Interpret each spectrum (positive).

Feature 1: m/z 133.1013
(55.054, 0.105) = C4H7+ (C6H6 lost)
(59.930, 0.031)
(65.038, 0.031)
(67.054, 0.024)
(77.038, 0.020)
(79.054, 0.269) = C6H7+ (C4H6 lost)
(89.002, 0.037)
(91.054, 0.707) = C7H7+ (C3H6 lost)
(93.070, 0.099) = C7H9+ (C3H4 lost)
(95.049, 0.126)
(98.007, 0.091)
(103.054, 0.110) = C8H7+ (C2H6 lost)
(105.070, 1.000) = C8H9+ (C2H4 lost)
(107.013, 0.025)
(107.086, 0.025)
(115.054, 0.100)
(116.062, 0.025)
(117.070, 0.193) = C9H9+ (CH4 lost)
(117.960, 0.229)
(118.078, 0.123) = C9H10+•
(118.960, 0.072)
(131.086, 0.067)
(133.101, 0.303) = C10H13+ (precursor)
Identity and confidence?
Ion formula C10H13+; adduct and structure open. Class: Benzene and substituted derivatives. Estimated probability 1.00. Observed at 12.0 min.

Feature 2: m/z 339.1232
(69.033, 0.212) = C4H5O+
(91.054, 0.069) = C7H7+
(119.049, 0.085) = C8H7O+
(135.044, 0.582) = C8H7O2+
(137.060, 0.027)
(149.023, 0.022)
(149.060, 1.000) = C9H9O2+ (C11H10O3 lost)
(151.075, 0.132) = C9H11O2+ (C11H8O3 lost)
(163.075, 0.071) = C10H11O2+ (C10H8O3 lost)
(165.091, 0.114) = C10H13O2+ (C10H6O3 lost)
(171.081, 0.021)
(186.104, 0.035)
(201.091, 0.034)
(202.099, 0.112) = C13H14O2+•
(211.076, 0.042) = C14H11O2+ (C6H8O3 lost)
(217.123, 0.192)
(239.071, 0.032)
(241.086, 0.029)
(254.057, 0.029)
(255.066, 0.022)
(265.050, 0.031)
(266.058, 0.043)
(269.082, 0.062) = C16H13O4+ (C4H6O lost)
(297.077, 0.058)
(324.100, 0.021)
Identity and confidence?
Ion formula C20H19O5+; adduct and structure open. Estimated probability 0.99. Observed at 12.0 min.

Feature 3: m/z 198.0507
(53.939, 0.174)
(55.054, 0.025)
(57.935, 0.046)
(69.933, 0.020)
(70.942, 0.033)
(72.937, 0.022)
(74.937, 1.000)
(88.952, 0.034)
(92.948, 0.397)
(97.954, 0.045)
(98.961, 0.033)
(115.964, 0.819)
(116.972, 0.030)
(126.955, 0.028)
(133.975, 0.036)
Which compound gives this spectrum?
No confident match or formula. Observed at 12.4 min.

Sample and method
Sample origin: Piper
Instrument: Orbitrap ID-X
Preparation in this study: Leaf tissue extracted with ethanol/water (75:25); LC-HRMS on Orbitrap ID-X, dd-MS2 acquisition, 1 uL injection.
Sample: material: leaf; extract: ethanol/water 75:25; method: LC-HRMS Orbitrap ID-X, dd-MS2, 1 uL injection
Dataset: Piper Plants LC-HRMS Screening
Tags: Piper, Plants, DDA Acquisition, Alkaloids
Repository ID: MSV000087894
